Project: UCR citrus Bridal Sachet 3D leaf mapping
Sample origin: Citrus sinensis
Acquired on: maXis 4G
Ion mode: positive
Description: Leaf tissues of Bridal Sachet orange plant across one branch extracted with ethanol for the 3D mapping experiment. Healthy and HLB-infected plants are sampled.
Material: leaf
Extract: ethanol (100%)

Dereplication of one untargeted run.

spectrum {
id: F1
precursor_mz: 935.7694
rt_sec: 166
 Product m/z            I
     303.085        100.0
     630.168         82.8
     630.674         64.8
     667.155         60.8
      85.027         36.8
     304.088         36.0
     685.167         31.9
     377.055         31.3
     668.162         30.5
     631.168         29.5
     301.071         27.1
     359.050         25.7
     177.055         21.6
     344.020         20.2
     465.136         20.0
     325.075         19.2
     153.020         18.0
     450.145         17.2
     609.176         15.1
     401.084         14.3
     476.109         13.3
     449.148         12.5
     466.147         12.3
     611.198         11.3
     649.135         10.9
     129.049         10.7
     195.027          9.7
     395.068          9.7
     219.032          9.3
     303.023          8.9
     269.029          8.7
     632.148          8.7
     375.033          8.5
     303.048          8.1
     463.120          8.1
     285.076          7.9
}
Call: No annotation.

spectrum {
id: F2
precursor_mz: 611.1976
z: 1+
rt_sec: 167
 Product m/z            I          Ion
     303.086        100.0  C16H15O6+
     465.140         25.2 C22H25O11+
     449.144         14.5 C22H25O10+
     304.090         14.2
     129.054         12.2    C6H9O3+
     147.065         11.1   C6H11O4+
     301.070         11.1
     177.054          9.3   C10H9O3+
      85.028          9.3    C4H5O2+
     431.134          8.9  C22H23O9+
     153.018          8.7    C7H5O4+
     463.124          7.2
     345.097          6.1  C18H17O7+
     413.122          5.7  C22H21O8+
     466.143          4.3
     609.184          3.5
     195.029          3.4    C9H7O5+
     450.149          3.1
     281.066          2.8
     369.098          2.2
     302.073          2.2
     286.046          2.1
}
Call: Tentative: Hesperidin (C28H34O15, [M+H]+), COc1ccc(C2CC(=O)c3c(O)cc(OC4OC(COC5OC(C)C(O)C(O)C5O)C(O)C(O)C4O)cc3O2)cc1O, or a close isomer. Ambiguous: Neohesperidin (COc1ccc(C2CC(=O)c3c(O)cc(OC4OC(CO)C(O)C(O)C4OC4OC(C)C(O)C(O)C4O)cc3O2)cc1O) fits too.

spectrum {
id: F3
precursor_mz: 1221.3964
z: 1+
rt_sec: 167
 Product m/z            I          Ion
     303.086        100.0  C16H15O6+
     611.196         31.7
     449.143         29.3 C22H25O10+
     465.139         21.8
     304.090         17.2
     301.071          9.4  C16H13O6+
     153.018          8.9    C7H5O4+
     177.054          8.7   C10H9O3+
     431.132          8.7  C22H23O9+
     345.096          8.4  C18H17O7+
     612.200          8.2
     413.123          7.5  C22H21O8+
     195.030          6.1    C9H7O5+
     450.150          5.5
     609.184          5.4
     263.055          4.9  C13H11O6+
     147.063          4.7
     369.098          4.7
     463.123          4.7 C22H23O11+
     129.054          3.8
     466.137          3.7
     281.065          3.6
     757.253          3.6
     302.074          2.5
     595.201          2.4
      85.028          2.3
     315.086          2.0
}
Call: Ion formula C56H69O30+; adduct and structure open. Likely class: Flavonoids.
Possible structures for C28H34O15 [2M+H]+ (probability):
  Hesperidin, COc1ccc(C2CC(=O)c3c(O)cc(OC4OC(COC5OC(C)C(O)C(O)C5O)C(O)C(O)C4O)cc3O2)cc1O 0.30
  Neohesperidin, COc1ccc(C2CC(=O)c3c(O)cc(OC4OC(CO)C(O)C(O)C4OC4OC(C)C(O)C(O)C4O)cc3O2)cc1O 0.15
  Clematin, COc1cc(C2CC(=O)c3c(O)cc(OC4OC(COC5OC(C)C(O)C(O)C5O)C(O)C(O)C4O)cc3O2)ccc1O 0.04
  none of these 0.51

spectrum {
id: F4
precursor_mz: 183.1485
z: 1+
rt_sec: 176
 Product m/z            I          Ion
     156.137        100.0   C9H18NO+
     183.150         91.9 C10H19N2O+ precursor
     159.969         10.9
     125.098          6.6
     157.144          6.1
     141.959          4.9
      85.063          4.2     C5H9O+
      95.047          4.2
     156.091          4.2
     165.128          4.2
     114.028          4.0
     148.967          4.0
     167.005          4.0
     130.107          3.7
     124.993          3.5
     159.005          3.0
     163.113          3.0
     177.959          3.0
      95.085          2.9
     157.082          2.9
     160.971          2.7
     159.076          2.5
     177.125          2.5
}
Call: Likely formula C10H18N2O ([M+H]+, ion C10H19N2O+).
Possible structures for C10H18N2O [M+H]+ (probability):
  2-methyl-2-(oxolan-2-ylmethylamino)butanenitrile, CCC(C)(C#N)NCC1CCCO1 0.04
  2-(oxolan-2-ylmethylamino)pentanenitrile, CCCC(C#N)NCC1CCCO1 0.03
  CN(CC1CCCO1)C(C)(C)C#N 0.03
  none of these 0.90

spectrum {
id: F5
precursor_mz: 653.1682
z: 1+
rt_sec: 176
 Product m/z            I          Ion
     347.074        100.0  C17H15O8+
     332.052         21.5
     348.077         12.6
     289.031          4.3   C14H9O7+
     261.044          3.7
     223.129          3.7
     127.037          3.6    C6H7O3+
     333.057          3.5
     145.047          3.2
     301.033          3.1   C15H9O7+
      97.029          2.8    C5H5O2+
     163.056          2.5
     348.114          2.3
     653.167          2.2 C29H33O17+ precursor
     233.043          2.1
}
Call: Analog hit: Limocitrin 3-O-sophoroside | COc1cc(-c2oc3c(OC)c(O)cc(O)c3c(=O)c2OC2OC(CO)C(O)C(O)C2OC2OC(CO)C(O)C(O)C2O)ccc1O | [M+H]+ | delta -18.0106 | -H2O. Ion formula C29H33O17+. Reads as water lost: an anhydro form, or an in-source dehydration ion of the same compound. Treat the relationship as a lead only.

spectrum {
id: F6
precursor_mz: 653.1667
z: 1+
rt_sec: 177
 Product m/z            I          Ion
     347.076        100.0  C17H15O8+
     348.080         19.4
     332.050         16.0
     145.050          6.1    C6H9O4+
     223.135          5.5
     653.166          5.5 C29H33O17+ precursor
     127.039          5.1    C6H7O3+
     205.070          3.8
     289.034          2.9
     205.120          2.7
     149.061          2.5
     187.062          2.3
     301.032          2.2
     307.100          2.1
}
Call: Ion formula C29H33O17+; adduct and structure open.

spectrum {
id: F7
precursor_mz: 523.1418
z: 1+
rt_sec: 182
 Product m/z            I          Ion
     207.064        100.0  C11H11O4+
     175.039         22.7   C10H7O3+
     369.118         13.7  C17H21O9+
     147.043         12.7    C9H7O2+
     208.068          6.8
     351.109          4.2
     359.112          3.4
     225.079          2.3
     370.121          2.1
}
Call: Likely formula C24H26O13 ([M+H]+, ion C24H27O13+). Likely class: Organooxygen compounds.

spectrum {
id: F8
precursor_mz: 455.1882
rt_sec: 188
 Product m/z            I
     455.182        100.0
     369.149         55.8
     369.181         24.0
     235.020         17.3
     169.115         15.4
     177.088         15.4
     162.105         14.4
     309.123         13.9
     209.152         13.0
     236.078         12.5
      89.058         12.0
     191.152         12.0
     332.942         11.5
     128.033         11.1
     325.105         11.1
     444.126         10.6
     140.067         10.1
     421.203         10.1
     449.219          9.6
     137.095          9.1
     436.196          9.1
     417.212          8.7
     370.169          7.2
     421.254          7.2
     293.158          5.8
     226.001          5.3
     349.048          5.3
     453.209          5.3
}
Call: Unknown.

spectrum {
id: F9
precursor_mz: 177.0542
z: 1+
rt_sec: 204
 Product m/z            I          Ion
     177.055        100.0 C10H9O3+ precursor
     145.026         33.4    C9H5O2+
     142.040         10.9
     159.974          7.0
     135.042          6.7
     171.098          6.5
     123.107          5.7
     170.982          5.4
     134.035          3.4
     133.007          2.9
}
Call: Ion formula C10H9O3+; adduct and structure open.
Possible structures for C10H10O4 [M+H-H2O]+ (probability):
  Methyl caffeate, COC(=O)C=Cc1ccc(O)c(O)c1 0.30
  none of these 0.70

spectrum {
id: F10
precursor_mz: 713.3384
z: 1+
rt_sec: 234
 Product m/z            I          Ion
     713.340        100.0 C37H45N8O7+ precursor
     685.344         14.1 C36H45N8O6+
     159.092         11.1  C10H11N2+
     256.144          7.8 C15H18N3O+
     686.350          5.7
     212.136          4.3 C5H18N5O4+
     381.188          4.2
     306.159          2.9 C19H20N3O+
     284.136          2.9
     642.310          2.8
     528.261          2.4
     125.070          2.2   C6H9N2O+
     170.058          2.2
     195.110          2.2
     262.115          2.2 C8H16N5O5+
     614.306          2.0 C33H40N7O5+
     144.079          1.9   C10H10N+
     588.289          1.7
     500.265          1.6
     126.054          1.5   C6H8NO2+
     167.115          1.4
     120.081          1.4    C8H10N+
     643.299          1.4 C33H39N8O6+
     160.096          1.3
     585.289          1.3
     212.099          1.3
     398.226          1.2
     155.077          1.2
     431.187          1.2
     132.081          1.1    C9H10N+
     217.096          1.1 C12H13N2O2+
     187.087          1.0 C11H11N2O+
     615.312          1.0
     296.147          0.9
     545.248          0.9
     244.110          0.9   C18H14N+
}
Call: Likely formula C37H44N8O7 ([M+H]+, ion C37H45N8O7+). Likely class: Carboxylic acids and derivatives.
Possible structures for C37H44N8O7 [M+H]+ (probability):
  CC1NC(=O)CNC(=O)CNC(=O)C(Cc2ccccc2)NC(=O)C(Cc2c[nH]c3ccccc23)NC(=O)C2CCCN2C(=O)C2CCCN2C1=O (in silico) 0.21
  none of these 0.79

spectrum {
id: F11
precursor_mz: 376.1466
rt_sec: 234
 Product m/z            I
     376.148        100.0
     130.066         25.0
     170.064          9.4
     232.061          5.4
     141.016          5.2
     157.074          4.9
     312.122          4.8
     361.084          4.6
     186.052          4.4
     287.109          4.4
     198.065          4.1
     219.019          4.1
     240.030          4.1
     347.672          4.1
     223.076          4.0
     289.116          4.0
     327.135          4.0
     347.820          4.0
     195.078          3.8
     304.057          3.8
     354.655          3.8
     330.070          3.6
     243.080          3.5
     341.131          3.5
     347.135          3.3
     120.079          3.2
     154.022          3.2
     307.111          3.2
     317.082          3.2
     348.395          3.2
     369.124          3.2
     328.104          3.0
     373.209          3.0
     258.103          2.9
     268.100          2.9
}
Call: Unknown.

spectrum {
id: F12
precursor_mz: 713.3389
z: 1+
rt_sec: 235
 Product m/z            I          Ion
     713.339        100.0 C37H45N8O7+ precursor
     685.346         15.3 C36H45N8O6+
     159.092          8.9  C10H11N2+
     284.139          5.0 C16H18N3O2+
     686.344          4.4
     256.141          4.2
     381.196          4.1
     642.303          3.7 C34H40N7O6+
     125.071          2.2   C6H9N2O+
     262.114          1.9 C8H16N5O5+
     353.197          1.8
     212.138          1.8 C10H18N3O2+
     500.275          1.5
     431.209          1.5
     205.095          1.5
     167.118          1.4  C9H15N2O+
     170.060          1.4   C11H8NO+
     687.363          1.4
     528.265          1.4
     257.144          1.3
     244.110          1.3   C18H14N+
     566.268          1.3
     585.280          1.3
     430.213          1.3
     289.132          1.2 C19H17N2O+
     160.093          1.2
     545.250          1.2
     283.142          1.2
     616.283          1.2 C32H38N7O6+
     527.254          1.1
     120.081          1.1    C8H10N+
     130.065          1.1     C9H8N+
     398.219          1.1
     529.254          1.0
     346.151          1.0
     557.288          1.0
}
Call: Likely formula C37H44N8O7 ([M+H]+, ion C37H45N8O7+).
Possible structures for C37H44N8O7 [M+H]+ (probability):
  CC1NC(=O)CNC(=O)CNC(=O)C(Cc2ccccc2)NC(=O)C(Cc2c[nH]c3ccccc23)NC(=O)C2CCCN2C(=O)C2CCCN2C1=O (in silico) 0.21
  none of these 0.79

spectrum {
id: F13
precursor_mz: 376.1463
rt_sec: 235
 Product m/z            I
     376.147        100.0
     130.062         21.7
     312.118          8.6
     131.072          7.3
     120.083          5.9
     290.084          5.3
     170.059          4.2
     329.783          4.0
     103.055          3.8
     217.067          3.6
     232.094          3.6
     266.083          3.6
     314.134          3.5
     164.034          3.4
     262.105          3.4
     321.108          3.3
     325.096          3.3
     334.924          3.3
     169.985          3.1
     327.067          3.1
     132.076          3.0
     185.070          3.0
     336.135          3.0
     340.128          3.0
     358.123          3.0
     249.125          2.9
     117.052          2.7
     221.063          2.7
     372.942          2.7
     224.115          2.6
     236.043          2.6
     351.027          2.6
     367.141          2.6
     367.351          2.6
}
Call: Unknown.

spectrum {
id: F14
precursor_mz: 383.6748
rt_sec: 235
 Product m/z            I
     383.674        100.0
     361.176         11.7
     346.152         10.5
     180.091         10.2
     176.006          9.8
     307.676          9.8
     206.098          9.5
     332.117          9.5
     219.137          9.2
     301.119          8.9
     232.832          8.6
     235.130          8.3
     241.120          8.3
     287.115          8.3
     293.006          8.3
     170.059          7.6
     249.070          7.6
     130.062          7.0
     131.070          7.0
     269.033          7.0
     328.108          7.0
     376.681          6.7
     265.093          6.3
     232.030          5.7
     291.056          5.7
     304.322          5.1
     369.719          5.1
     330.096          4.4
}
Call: No annotation.

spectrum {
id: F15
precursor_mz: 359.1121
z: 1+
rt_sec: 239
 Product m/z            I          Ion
     359.111        100.0 C19H19O7+ precursor
     298.083         15.2
     344.087         12.8
     326.078          7.6
     270.087          2.6
     343.089          2.1
     329.068          2.0
     315.080          1.8
     300.068          1.8
     266.191          1.6
     301.069          1.3  C16H13O6+
     327.077          1.3
     105.034          1.3     C7H5O+
     306.149          1.2
     120.082          1.1
     184.078          1.1
     343.056          1.1
     284.942          1.1
     335.093          1.1
     343.164          1.1
     184.920          1.0
     268.043          1.0
     300.096          1.0
     354.731          1.0
     345.073          1.0
     332.969          0.9
     334.157          0.9
     341.190          0.9
     328.062          0.9
     177.045          0.8
     183.027          0.8    C8H7O5+
     330.066          0.8
     136.014          0.8
     207.056          0.8
     293.147          0.8
     305.212          0.8
}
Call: Likely formula C19H18O7 ([M+H]+, ion C19H19O7+). Likely class: Flavonoids.
Possible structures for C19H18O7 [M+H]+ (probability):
  COc1ccc(-c2coc3cc(OC)c(O)c(OC)c3c2=O)cc1OC 0.07
  3'-Hydroxy-4',5',7,8-tetramethoxyflavone, COc1cc(-c2cc(=O)c3ccc(OC)c(OC)c3o2)cc(O)c1OC 0.07
  COc1ccc(-c2oc3cc(OC)c(OC)c(O)c3c(=O)c2C)cc1O 0.05
  none of these 0.81

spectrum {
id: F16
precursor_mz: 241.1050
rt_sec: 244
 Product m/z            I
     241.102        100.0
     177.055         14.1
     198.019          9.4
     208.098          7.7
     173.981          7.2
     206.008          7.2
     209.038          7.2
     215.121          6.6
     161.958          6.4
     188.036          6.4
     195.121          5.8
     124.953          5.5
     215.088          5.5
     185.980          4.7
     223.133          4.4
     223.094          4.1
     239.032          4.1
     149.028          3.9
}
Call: Unknown.

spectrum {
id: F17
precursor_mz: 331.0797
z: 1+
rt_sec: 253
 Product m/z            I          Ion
     331.080        100.0 C17H15O7+ precursor
     316.054         28.5
     329.188          7.0
     301.033          6.7   C15H9O7+
     168.002          3.0
     178.064          2.8
     299.142          2.6
     275.146          2.5
     288.062          2.3
     149.061          2.1    C9H9O2+
     219.182          2.1
     163.047          2.1
     324.165          2.0
     171.122          1.8
     245.041          1.8
     313.175          1.8
     244.095          1.6
     318.057          1.6
     317.059          1.5
      99.079          1.4
     219.022          1.2
     246.095          1.2
     291.131          1.1
     315.041          0.9
}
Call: Ion formula C17H15O7+; adduct and structure open. Likely class: Flavonoids.

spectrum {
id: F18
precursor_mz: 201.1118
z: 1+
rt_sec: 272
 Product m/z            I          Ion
     141.090        100.0   C8H13O2+
     169.085         65.5   C9H13O3+
     109.064         55.9     C7H9O+
     187.095         20.3   C9H15O4+
     201.110         11.6 C10H17O4+ precursor
      81.069         11.2      C6H9+
     142.090          8.7
      79.051          5.3
     188.101          4.9
      82.072          4.7
     127.072          3.4
      85.061          2.2
     176.980          2.2
     177.980          2.0
}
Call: Likely formula C10H16O4 ([M+H]+, ion C10H17O4+).
Possible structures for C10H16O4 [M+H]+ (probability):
  dimethyl cyclohexanedicarboxylate, COC(=O)C1CCC(C(=O)OC)CC1 0.21
  dimethyl cyclohexane-1,1-dicarboxylate, COC(=O)C1(C(=O)OC)CCCCC1 0.08
  dimethyl (1R,2R)-cyclohexane-1,2-dicarboxylate, COC(=O)C1CCCCC1C(=O)OC 0.04
  dimethyl 3-methylcyclopentane-1,1-dicarboxylate, COC(=O)C1(C(=O)OC)CCC(C)C1 0.04
  none of these 0.63
